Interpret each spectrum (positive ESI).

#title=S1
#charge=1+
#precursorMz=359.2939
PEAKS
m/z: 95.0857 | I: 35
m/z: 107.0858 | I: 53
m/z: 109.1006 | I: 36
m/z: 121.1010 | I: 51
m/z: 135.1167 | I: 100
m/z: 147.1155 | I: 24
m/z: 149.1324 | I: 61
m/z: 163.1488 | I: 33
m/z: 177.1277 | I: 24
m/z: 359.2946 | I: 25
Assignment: [M+H-H2O]+ of Lithocholic acid (C24H40O3); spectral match. CC(CCC(=O)O)C1CCC2C3CCC4CC(O)CCC4(C)C3CCC12C. Compound class: Lipids and lipid-like molecules / Steroids and steroid derivatives. Retention time: 8.4 min.
Fragment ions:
- 95.0857: C7H11+
- 107.0858: C8H11+
- 109.1006: C8H13+
- 121.1010: C9H13+
- 135.1167: C10H15+
- 147.1155: C11H15+
- 149.1324: C11H17+
- 163.1488: C12H19+
- 177.1277: C12H17O+
- 359.2946: precursor

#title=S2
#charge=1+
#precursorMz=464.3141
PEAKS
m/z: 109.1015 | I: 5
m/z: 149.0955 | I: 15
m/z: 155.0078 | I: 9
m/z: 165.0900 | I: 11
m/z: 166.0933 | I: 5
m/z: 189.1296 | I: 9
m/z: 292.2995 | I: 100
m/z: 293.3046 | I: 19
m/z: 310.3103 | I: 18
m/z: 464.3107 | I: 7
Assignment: C23H47NO6P+; most likely C23H46NO6P as [M+H]+. No structure assigned. Likely class: Glycerophospholipids. Retention time: 7.9 min.
Chance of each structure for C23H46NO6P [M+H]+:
- CCCCCC=CCC=CCCCCCCCCNCCOP(=O)(O)OCC(O)CO (in silico), p=14%
- not listed, p=86%
Fragment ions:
- 109.1015: C8H13+
- 149.0955: C10H13O+
- 165.0900: C10H13O2+
- 292.2995: C20H38N+
- 310.3103: C20H40NO+
- 464.3107: precursor

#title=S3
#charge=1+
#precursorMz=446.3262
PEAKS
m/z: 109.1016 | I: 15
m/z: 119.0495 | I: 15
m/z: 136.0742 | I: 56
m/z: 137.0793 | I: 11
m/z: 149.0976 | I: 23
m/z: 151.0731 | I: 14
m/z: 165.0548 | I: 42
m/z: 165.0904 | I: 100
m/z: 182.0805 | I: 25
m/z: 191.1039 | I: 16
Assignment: Composition C27H44NO4+; not identified further. Retention time: 10.1 min.
Fragment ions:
- 109.1016: C8H13+
- 119.0495: C8H7O+
- 136.0742: C8H10NO+
- 165.0548: C9H9O3+
- 165.0904: C10H13O2+
- 182.0805: C9H12NO3+

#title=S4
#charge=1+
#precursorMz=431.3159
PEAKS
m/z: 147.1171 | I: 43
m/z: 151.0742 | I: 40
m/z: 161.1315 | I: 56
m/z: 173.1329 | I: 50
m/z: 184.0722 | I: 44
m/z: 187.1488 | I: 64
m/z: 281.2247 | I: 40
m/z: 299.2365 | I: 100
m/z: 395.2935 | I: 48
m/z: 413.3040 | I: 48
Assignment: [M+H]+ of C27H42O4. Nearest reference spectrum Hecogenin, CC1CCC2(OC1)OC1CC3C4CCC5CC(O)CCC5(C)C4CC(=O)C3(C)C1C2C; the fit is partial, so an isomer is as likely. Retention time: 8.8 min.
Fragment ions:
- 147.1171: C11H15+
- 161.1315: C12H17+
- 173.1329: C13H17+
- 187.1488: C14H19+
- 281.2247: C21H29+
- 299.2365: C21H31O+
- 395.2935: C27H39O2+ (loss of 2 H2O)
- 413.3040: C27H41O3+ (loss of H2O)

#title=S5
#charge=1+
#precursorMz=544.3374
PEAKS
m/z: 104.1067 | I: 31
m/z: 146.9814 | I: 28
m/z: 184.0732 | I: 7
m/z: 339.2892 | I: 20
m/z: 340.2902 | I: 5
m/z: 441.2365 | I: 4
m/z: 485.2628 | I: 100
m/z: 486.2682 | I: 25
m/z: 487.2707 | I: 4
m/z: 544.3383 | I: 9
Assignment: C26H52NNaO7P+; most likely C26H52NO7P as [M+Na]+. No structure assigned. Likely class: Glycerophospholipids. Retention time: 7.7 min.
Fragment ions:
- 104.1067: C5H14NO+
- 146.9814: C2H5NaO4P+
- 339.2892: C21H39O3+
- 485.2628: C23H43NaO7P+ (loss of C3H9N)
- 544.3383: precursor

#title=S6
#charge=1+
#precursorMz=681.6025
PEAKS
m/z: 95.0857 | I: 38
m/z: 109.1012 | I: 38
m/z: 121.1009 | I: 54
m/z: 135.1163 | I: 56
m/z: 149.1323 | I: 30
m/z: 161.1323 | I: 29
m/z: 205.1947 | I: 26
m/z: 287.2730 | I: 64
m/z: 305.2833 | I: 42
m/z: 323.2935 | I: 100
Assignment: Composition C42H81O6+; not identified further. Retention time: 9.3 min.
Fragment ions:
- 95.0857: C7H11+
- 109.1012: C8H13+
- 121.1009: C9H13+
- 135.1163: C10H15+
- 149.1323: C11H17+
- 161.1323: C12H17+
- 205.1947: C15H25+
- 287.2730: C21H35+
- 305.2833: C21H37O+
- 323.2935: C21H39O2+

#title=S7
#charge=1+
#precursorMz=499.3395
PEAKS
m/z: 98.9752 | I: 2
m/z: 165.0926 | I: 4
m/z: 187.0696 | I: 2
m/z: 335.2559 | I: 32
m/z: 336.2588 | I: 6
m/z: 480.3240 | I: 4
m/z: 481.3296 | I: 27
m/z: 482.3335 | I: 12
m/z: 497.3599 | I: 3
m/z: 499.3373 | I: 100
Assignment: C29H48NaO5+; most likely C29H48O5 as [M+Na]+. No structure assigned. Likely class: Prenol lipids. Retention time: 9.1 min.
Chance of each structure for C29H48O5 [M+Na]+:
- CC1=C(C)C(=O)C(CCC(C)(O)CCCC(C)CCCC(C)CCCC(C)C(=O)O)=C(C)C1=O, p=20%
- Cc1c(C)c2c(c(C)c1O)CCC(C)(CCCC(C)CCCC(C)(O)CCCC(C)C(=O)O)O2 (in silico), p=14%
- not listed, p=66%
Fragment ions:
- 481.3296: C29H46NaO4+ (loss of H2O)
- 499.3373: precursor

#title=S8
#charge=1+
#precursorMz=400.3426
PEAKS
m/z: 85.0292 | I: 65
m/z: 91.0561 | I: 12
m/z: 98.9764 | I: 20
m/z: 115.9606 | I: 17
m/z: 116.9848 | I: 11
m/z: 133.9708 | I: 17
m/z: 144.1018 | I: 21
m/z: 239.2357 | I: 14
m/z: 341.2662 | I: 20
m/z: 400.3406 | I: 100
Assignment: Lipid: CAR 16:0 (C23H45NO4, [M+H]+). Branching and the place of the chain on the backbone are not determined. Retention time: 7.5 min.
Fragment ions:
- 85.0292: C4H5O2+
- 144.1018: C7H14NO2+
- 239.2357: C16H31O+
- 341.2662: C20H37O4+ (loss of C3H9N)
- 400.3406: precursor

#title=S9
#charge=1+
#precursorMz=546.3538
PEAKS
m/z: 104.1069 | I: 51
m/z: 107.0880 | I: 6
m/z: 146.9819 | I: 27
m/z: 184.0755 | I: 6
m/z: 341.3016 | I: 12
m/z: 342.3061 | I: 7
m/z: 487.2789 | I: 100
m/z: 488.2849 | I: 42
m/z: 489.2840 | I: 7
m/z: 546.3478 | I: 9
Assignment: Level 3: C26H54NO7P | [M+Na]+ | LPC 18:0 or isomer. The spectrum gives chain length, not branching or attachment site. Compound class: lysophosphatidylcholine. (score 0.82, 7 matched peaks). Retention time: 8.7 min.
Fragment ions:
- 104.1069: C5H14NO+
- 146.9819: C2H5NaO4P+
- 487.2789: C23H45NaO7P+ (loss of C3H9N)
- 546.3478: precursor

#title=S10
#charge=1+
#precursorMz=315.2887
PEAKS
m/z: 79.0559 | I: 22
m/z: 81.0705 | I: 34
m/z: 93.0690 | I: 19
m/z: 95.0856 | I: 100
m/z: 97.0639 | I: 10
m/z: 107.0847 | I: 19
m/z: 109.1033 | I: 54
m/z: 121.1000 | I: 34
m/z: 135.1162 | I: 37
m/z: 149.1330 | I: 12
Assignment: C19H39O3+; most likely C19H38O3 as [M+H]+. No structure assigned. Retention time: 9.0 min.
Fragment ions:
- 81.0705: C6H9+
- 93.0690: C7H9+
- 95.0856: C7H11+
- 97.0639: C6H9O+
- 107.0847: C8H11+
- 121.1000: C9H13+
- 135.1162: C10H15+
- 149.1330: C11H17+

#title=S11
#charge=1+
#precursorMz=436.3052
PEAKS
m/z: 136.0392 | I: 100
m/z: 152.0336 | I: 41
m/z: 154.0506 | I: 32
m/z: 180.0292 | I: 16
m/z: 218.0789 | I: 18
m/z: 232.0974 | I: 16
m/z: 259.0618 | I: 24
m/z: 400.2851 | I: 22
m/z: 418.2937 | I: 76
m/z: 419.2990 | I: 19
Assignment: Composition C25H42NO5+; not identified further. Likely class: Benzene and substituted derivatives. Retention time: 9.0 min.
Fragment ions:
- 136.0392: C7H6NO2+
- 152.0336: C7H6NO3+
- 154.0506: C7H8NO3+
- 180.0292: C8H6NO4+
- 232.0974: C13H14NO3+
- 400.2851: C25H38NO3+ (loss of 2 H2O)
- 418.2937: C25H40NO4+ (loss of H2O)

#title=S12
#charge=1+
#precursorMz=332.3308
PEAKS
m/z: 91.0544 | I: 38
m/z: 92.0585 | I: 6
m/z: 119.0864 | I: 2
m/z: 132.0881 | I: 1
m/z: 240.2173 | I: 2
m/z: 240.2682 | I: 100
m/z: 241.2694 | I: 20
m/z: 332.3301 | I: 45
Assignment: Benzyl-dimethyl-tetradecylammonium, CCCCCCCCCCCCCC[N+](C)(C)Cc1ccccc1 or a close isomer (C23H42N, [M]+). Likely class: Benzene and substituted derivatives. Retention time: 8.0 min.
Chance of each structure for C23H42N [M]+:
- Benzyl-dimethyl-tetradecylammonium, CCCCCCCCCCCCCC[N+](C)(C)Cc1ccccc1, p=49%
- not listed, p=51%
Fragment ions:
- 91.0544: C7H7+
- 240.2682: C16H34N+ (loss of C7H8)
- 332.3301: precursor

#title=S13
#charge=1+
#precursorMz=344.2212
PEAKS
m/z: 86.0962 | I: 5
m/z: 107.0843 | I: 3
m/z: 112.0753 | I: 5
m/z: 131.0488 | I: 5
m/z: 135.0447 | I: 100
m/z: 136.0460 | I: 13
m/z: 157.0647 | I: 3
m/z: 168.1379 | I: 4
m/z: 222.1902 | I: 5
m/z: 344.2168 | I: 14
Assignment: C21H29NO3, seen as [M+H]+. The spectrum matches Piperolein B, O=C(CCCCCCC=Cc1ccc2c(c1)OCO2)N1CCCCC1 (MSI level 2). Compound class: Benzodioxoles. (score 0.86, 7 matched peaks). Retention time: 8.6 min.
Fragment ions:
- 86.0962: C5H12N+ from *N1CCCCC1
- 112.0753: C6H10NO+ from *C(=O)N1CCCCC1
- 131.0488: C9H7O+
- 135.0447: C8H7O2+

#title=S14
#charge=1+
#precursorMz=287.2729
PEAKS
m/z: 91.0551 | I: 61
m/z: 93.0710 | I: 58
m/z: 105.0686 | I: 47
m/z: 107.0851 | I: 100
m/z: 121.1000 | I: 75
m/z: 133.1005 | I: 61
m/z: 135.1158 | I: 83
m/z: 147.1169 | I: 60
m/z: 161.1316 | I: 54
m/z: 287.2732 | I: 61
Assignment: Composition C21H35+; not identified further. Retention time: 9.3 min.
Fragment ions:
- 91.0551: C7H7+
- 105.0686: C8H9+
- 107.0851: C8H11+
- 121.1000: C9H13+
- 133.1005: C10H13+
- 135.1158: C10H15+
- 147.1169: C11H15+
- 161.1316: C12H17+
- 287.2732: precursor

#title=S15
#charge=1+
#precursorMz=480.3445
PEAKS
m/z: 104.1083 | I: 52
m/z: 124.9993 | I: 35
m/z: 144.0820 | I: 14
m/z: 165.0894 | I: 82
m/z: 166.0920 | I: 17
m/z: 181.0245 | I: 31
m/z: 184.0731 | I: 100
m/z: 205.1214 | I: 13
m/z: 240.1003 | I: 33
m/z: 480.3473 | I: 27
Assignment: C24H51NO6P+; most likely C24H50NO6P as [M+H]+. No structure assigned. Likely class: Glycerophospholipids. Retention time: 7.8 min.
Fragment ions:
- 124.9993: C2H6O4P+
- 165.0894: C10H13O2+
- 181.0245: C5H10O5P+
- 184.0731: C5H15NO4P+
- 205.1214: C13H17O2+
- 480.3473: precursor

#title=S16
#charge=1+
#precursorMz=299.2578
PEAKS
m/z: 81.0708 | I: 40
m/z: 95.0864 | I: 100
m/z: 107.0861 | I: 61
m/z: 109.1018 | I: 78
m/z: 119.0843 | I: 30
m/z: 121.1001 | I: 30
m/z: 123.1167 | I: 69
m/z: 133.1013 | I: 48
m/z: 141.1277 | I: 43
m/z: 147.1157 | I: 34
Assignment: Composition C18H35O3+; not identified further. Retention time: 9.4 min.
Fragment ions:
- 81.0708: C6H9+
- 95.0864: C7H11+
- 107.0861: C8H11+
- 109.1018: C8H13+
- 119.0843: C9H11+
- 121.1001: C9H13+
- 123.1167: C9H15+
- 133.1013: C10H13+
- 141.1277: C9H17O+
- 147.1157: C11H15+

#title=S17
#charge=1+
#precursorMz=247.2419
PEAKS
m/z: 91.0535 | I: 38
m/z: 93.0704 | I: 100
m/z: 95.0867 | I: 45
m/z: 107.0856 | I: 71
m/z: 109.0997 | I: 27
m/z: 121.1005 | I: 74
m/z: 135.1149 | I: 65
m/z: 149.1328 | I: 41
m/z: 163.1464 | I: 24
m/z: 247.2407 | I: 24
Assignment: Composition C18H31+; not identified further. Retention time: 8.9 min.
Fragment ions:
- 91.0535: C7H7+
- 93.0704: C7H9+
- 107.0856: C8H11+
- 109.0997: C8H13+
- 121.1005: C9H13+
- 149.1328: C11H17+ (loss of C7H14)
- 247.2407: precursor

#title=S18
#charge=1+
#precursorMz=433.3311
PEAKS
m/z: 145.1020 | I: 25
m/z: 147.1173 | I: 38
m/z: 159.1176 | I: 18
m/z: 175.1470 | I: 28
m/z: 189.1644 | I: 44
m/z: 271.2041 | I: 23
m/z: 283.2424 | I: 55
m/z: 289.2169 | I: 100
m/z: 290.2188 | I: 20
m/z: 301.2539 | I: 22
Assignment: Composition C27H45O4+; not identified further. Retention time: 7.9 min.
Fragment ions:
- 145.1020: C11H13+
- 147.1173: C11H15+
- 159.1176: C12H15+
- 175.1470: C13H19+
- 189.1644: C14H21+
- 271.2041: C19H27O+
- 283.2424: C21H31+
- 289.2169: C19H29O2+
- 301.2539: C21H33O+

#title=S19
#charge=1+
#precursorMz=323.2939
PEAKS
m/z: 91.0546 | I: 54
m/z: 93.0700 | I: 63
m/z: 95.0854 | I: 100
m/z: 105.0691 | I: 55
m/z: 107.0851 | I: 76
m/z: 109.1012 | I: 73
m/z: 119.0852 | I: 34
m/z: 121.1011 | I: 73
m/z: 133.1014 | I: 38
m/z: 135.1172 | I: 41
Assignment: Composition C21H39O2+; not identified further. Retention time: 9.3 min.
Fragment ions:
- 91.0546: C7H7+
- 93.0700: C7H9+
- 95.0854: C7H11+
- 105.0691: C8H9+
- 107.0851: C8H11+
- 109.1012: C8H13+
- 119.0852: C9H11+
- 121.1011: C9H13+
- 133.1014: C10H13+
- 135.1172: C10H15+

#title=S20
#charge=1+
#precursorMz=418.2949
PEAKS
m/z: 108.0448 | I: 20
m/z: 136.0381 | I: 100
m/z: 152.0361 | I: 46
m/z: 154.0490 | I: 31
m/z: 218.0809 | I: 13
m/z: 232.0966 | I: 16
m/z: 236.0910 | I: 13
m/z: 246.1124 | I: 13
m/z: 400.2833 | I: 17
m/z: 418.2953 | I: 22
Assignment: C25H40NO4+; most likely C25H39NO4 as [M+H]+. No structure assigned. Retention time: 9.0 min.
Fragment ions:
- 108.0448: C6H6NO+
- 136.0381: C7H6NO2+
- 154.0490: C7H8NO3+
- 218.0809: C12H12NO3+
- 232.0966: C13H14NO3+
- 236.0910: C12H14NO4+
- 246.1124: C14H16NO3+
- 400.2833: C25H38NO3+ (loss of H2O)
- 418.2953: precursor

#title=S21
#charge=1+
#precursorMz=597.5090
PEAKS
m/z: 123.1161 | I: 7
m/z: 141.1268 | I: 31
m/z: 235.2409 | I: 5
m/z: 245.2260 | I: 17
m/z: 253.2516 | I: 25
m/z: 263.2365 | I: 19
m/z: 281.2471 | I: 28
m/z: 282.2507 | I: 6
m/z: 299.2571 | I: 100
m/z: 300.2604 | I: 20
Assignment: Composition C36H69O6+; not identified further. Retention time: 9.4 min.
Fragment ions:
- 123.1161: C9H15+
- 141.1268: C9H17O+
- 235.2409: C17H31+
- 245.2260: C18H29+
- 253.2516: C17H33O+
- 263.2365: C18H31O+
- 281.2471: C18H33O2+
- 299.2571: C18H35O3+

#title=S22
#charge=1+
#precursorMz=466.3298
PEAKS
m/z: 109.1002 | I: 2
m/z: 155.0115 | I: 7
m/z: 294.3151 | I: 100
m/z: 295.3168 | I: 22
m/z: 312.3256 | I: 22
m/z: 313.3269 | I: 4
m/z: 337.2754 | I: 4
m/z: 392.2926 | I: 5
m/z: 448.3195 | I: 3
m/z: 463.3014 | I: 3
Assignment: C23H49NO6P+; most likely C23H48NO6P as [M+H]+. No structure assigned. Likely class: Glycerophospholipids. Retention time: 8.9 min.
Chance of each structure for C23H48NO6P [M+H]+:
- CCCCCCCCC=CCCCCCCCCNCCOP(=O)(O)OCC(O)CO (in silico), p=9%
- not listed, p=91%
Fragment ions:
- 294.3151: C20H40N+
- 312.3256: C20H42NO+
- 392.2926: C20H43NO4P+ (loss of C3H6O2)

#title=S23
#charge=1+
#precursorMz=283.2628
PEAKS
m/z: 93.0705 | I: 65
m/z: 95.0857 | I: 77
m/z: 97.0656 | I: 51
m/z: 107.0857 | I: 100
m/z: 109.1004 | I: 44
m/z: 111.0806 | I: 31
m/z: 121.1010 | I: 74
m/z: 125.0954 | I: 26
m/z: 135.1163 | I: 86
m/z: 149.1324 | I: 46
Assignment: Composition C18H35O2+; not identified further. Likely class: Fatty Acyls. Retention time: 8.9 min.
Fragment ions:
- 93.0705: C7H9+
- 95.0857: C7H11+
- 97.0656: C6H9O+
- 107.0857: C8H11+
- 109.1004: C8H13+
- 111.0806: C7H11O+
- 121.1010: C9H13+
- 125.0954: C8H13O+
- 135.1163: C10H15+
- 149.1324: C11H17+

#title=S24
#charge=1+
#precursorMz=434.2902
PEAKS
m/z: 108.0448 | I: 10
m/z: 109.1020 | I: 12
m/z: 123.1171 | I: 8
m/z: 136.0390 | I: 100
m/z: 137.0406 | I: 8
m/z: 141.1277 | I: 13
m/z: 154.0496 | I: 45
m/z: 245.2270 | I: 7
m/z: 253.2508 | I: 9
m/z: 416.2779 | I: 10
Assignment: C25H40NO5+; most likely C25H39NO5 as [M+H]+. No structure assigned. Likely class: Benzene and substituted derivatives. Retention time: 9.4 min.
Fragment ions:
- 108.0448: C6H6NO+
- 109.1020: C8H13+
- 123.1171: C9H15+
- 136.0390: C7H6NO2+
- 141.1277: C9H17O+
- 154.0496: C7H8NO3+
- 245.2270: C18H29+
- 253.2508: C17H33O+
- 416.2779: C25H38NO4+ (loss of H2O)

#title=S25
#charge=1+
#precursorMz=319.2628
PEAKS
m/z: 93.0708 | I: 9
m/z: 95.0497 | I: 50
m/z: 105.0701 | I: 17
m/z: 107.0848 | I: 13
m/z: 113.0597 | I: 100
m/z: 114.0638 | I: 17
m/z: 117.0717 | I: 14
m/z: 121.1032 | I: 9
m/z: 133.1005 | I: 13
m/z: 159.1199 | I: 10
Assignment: Composition C21H35O2+; not identified further. Retention time: 9.1 min.
Fragment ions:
- 93.0708: C7H9+
- 95.0497: C6H7O+
- 105.0701: C8H9+
- 107.0848: C8H11+
- 113.0597: C6H9O2+
- 133.1005: C10H13+

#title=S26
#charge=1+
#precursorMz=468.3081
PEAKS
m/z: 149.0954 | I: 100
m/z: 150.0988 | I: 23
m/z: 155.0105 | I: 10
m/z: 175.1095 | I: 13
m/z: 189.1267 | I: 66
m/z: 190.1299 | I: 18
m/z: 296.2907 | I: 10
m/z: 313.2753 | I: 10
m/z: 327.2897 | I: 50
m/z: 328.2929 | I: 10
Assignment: Fragments are those of a lysophosphatidylethanolamine. Mass fits LPE 17:0, C22H46NO7P, as [M+H]+. Retention time: 7.6 min.
Fragment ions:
- 149.0954: C10H13O+
- 155.0105: C3H8O5P+
- 189.1267: C13H17O+
- 313.2753: C19H37O3+
- 327.2897: C20H39O3+

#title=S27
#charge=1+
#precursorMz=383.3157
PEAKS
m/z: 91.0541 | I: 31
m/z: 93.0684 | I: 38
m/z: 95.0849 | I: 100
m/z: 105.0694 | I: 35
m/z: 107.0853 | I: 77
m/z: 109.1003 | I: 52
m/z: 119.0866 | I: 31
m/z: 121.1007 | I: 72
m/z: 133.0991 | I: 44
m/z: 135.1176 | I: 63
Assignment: C23H43O4+; most likely C23H42O4 as [M+H]+. No structure assigned. Retention time: 10.4 min.
Fragment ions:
- 91.0541: C7H7+
- 95.0849: C7H11+
- 105.0694: C8H9+
- 107.0853: C8H11+
- 109.1003: C8H13+
- 121.1007: C9H13+
- 135.1176: C10H15+

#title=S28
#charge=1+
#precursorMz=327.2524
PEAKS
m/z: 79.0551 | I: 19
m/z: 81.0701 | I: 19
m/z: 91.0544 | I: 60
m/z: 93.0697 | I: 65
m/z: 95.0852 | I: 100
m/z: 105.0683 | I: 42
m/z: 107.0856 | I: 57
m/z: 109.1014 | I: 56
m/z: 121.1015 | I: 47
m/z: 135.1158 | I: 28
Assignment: C19H35O4+; most likely C19H34O4 as [M+H]+. No structure assigned. Likely class: Fatty Acyls. Retention time: 7.5 min.
Chance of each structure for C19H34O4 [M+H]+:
- Avocadyne Acetate, C#CCCCCCCCCCCCC(O)CC(O)COC(C)=O, p=30%
- 1,2-dihydroxyheptadec-16-yn-4-yl acetate, C#CCCCCCCCCCCCC(CC(O)CO)OC(C)=O, p=5%
- not listed, p=65%
Fragment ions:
- 79.0551: C6H7+
- 81.0701: C6H9+
- 91.0544: C7H7+
- 93.0697: C7H9+
- 95.0852: C7H11+
- 107.0856: C8H11+
- 109.1014: C8H13+
- 121.1015: C9H13+
- 135.1158: C10H15+

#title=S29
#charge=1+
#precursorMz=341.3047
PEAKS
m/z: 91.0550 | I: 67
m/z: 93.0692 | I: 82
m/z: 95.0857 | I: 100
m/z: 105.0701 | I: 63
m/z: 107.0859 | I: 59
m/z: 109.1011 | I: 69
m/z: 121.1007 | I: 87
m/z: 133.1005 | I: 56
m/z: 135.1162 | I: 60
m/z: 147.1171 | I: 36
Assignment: Composition C21H41O3+; not identified further. Retention time: 9.3 min.
Fragment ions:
- 91.0550: C7H7+
- 93.0692: C7H9+
- 95.0857: C7H11+
- 105.0701: C8H9+
- 107.0859: C8H11+
- 109.1011: C8H13+
- 121.1007: C9H13+
- 133.1005: C10H13+
- 135.1162: C10H15+
- 147.1171: C11H15+

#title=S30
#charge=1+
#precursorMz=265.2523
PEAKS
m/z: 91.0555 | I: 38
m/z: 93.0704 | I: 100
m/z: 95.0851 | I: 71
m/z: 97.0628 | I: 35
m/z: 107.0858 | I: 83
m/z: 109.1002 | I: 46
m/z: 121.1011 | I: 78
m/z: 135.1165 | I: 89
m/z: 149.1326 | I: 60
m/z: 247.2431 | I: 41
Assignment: Composition C18H33O+; not identified further. Retention time: 8.9 min.
Fragment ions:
- 93.0704: C7H9+
- 95.0851: C7H11+
- 107.0858: C8H11+
- 109.1002: C8H13+
- 121.1011: C9H13+
- 135.1165: C10H15+
- 149.1326: C11H17+
- 247.2431: C18H31+ (loss of H2O)

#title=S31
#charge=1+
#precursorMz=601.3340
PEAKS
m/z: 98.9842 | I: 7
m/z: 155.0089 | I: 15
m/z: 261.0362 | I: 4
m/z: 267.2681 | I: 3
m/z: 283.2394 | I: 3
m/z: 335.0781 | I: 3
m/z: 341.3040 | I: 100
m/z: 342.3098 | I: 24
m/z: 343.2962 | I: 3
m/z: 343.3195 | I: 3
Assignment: [M+H]+ of LPI 18:0, C27H53O12P. Retention time: 8.3 min.
Fragment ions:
- 98.9842: H4O4P+
- 155.0089: C3H8O5P+
- 261.0362: C6H14O9P+
- 341.3040: C21H41O3+

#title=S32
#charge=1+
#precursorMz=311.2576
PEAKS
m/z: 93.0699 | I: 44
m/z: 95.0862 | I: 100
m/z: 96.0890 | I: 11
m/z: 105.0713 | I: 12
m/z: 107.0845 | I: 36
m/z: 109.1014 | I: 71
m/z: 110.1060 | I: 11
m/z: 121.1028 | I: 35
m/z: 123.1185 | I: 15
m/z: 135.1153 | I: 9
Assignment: Composition C19H35O3+; not identified further. Likely class: Fatty Acyls. Retention time: 8.9 min.
Fragment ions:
- 93.0699: C7H9+
- 95.0862: C7H11+
- 107.0845: C8H11+
- 109.1014: C8H13+

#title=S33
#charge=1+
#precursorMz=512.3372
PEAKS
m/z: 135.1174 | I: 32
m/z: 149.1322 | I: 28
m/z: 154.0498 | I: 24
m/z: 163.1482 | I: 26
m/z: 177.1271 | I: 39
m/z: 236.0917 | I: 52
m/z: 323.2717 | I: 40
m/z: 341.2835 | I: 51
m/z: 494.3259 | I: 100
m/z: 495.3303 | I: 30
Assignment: Composition C31H46NO5+; not identified further. Likely class: Steroids and steroid derivatives. Retention time: 9.0 min.
Fragment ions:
- 135.1174: C10H15+
- 149.1322: C11H17+
- 154.0498: C7H8NO3+
- 163.1482: C12H19+
- 177.1271: C12H17O+
- 236.0917: C12H14NO4+
- 323.2717: C24H35+
- 341.2835: C24H37O+
- 494.3259: C31H44NO4+ (loss of H2O)

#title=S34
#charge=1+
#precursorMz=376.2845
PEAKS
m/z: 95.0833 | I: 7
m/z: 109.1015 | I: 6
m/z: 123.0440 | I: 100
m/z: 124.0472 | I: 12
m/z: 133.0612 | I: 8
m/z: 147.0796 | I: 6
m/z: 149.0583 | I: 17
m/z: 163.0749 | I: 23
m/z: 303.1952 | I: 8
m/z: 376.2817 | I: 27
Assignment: Composition C23H38NO3+; not identified further. Likely class: Phenols. Retention time: 8.0 min.
Fragment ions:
- 109.1015: C8H13+
- 123.0440: C7H7O2+
- 147.0796: C10H11O+
- 149.0583: C9H9O2+
- 163.0749: C10H11O2+
- 303.1952: C19H27O3+ (loss of C4H11N)
- 376.2817: precursor

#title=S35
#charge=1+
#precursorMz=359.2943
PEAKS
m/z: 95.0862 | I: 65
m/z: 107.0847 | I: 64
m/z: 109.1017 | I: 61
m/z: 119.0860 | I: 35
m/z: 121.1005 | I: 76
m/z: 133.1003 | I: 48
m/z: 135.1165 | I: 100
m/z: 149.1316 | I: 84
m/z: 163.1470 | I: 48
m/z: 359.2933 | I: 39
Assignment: Composition C24H39O2+; not identified further. Likely class: Steroids and steroid derivatives. Retention time: 8.8 min.
Fragment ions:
- 95.0862: C7H11+
- 107.0847: C8H11+
- 109.1017: C8H13+
- 119.0860: C9H11+
- 121.1005: C9H13+
- 133.1003: C10H13+
- 135.1165: C10H15+
- 149.1316: C11H17+
- 163.1470: C12H19+
- 359.2933: precursor

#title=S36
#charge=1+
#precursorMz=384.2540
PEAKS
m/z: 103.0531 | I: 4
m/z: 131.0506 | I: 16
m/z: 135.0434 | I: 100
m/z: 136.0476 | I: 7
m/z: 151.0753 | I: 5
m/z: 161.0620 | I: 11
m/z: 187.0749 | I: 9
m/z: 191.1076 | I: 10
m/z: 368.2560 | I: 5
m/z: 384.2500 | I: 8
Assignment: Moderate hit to guineensine, CC(C)CNC(=O)C=CC=CCCCCCCC=Cc1ccc2c(c1)OCO2; C24H33NO3 as [M+H]+. The formula is firmer than the structure. Chain, branch and double-bond positions are not determined. (Organoheterocyclic compounds / Benzodioxoles). Retention time: 10.0 min.
Fragment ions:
- 103.0531: C8H7+
- 135.0434: C8H7O2+
- 187.0749: C12H11O2+
- 384.2500: precursor

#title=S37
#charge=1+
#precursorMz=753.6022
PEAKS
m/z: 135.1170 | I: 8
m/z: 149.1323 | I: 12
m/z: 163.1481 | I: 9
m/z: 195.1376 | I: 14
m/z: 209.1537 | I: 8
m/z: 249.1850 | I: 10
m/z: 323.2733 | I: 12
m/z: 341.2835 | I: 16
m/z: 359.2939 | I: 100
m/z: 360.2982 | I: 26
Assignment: Composition C48H81O6+; not identified further. Likely class: Steroids and steroid derivatives. Retention time: 8.8 min.
Fragment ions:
- 135.1170: C10H15+
- 149.1323: C11H17+
- 163.1481: C12H19+
- 195.1376: C12H19O2+
- 209.1537: C13H21O2+
- 249.1850: C16H25O2+
- 323.2733: C24H35+
- 341.2835: C24H37O+
- 359.2939: C24H39O2+

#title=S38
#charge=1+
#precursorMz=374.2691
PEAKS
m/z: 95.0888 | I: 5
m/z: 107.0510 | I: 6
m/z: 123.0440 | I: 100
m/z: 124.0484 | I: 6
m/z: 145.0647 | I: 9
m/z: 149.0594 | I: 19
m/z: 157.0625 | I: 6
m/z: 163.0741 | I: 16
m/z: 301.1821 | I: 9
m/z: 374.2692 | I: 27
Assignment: Composition C23H36NO3+; not identified further. Likely class: Phenols. Retention time: 7.7 min.
Fragment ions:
- 123.0440: C7H7O2+
- 145.0647: C10H9O+
- 149.0594: C9H9O2+
- 163.0741: C10H11O2+
- 374.2692: precursor

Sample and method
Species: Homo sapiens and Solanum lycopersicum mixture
MS platform: maXis
This injection: material: mixture of human serum (NIST SRM 1950), human fecal extracts and tomato seedling extract; extract: 70/30 methanol/water, SPE Oasis HLB; serum percent: 20
Dataset: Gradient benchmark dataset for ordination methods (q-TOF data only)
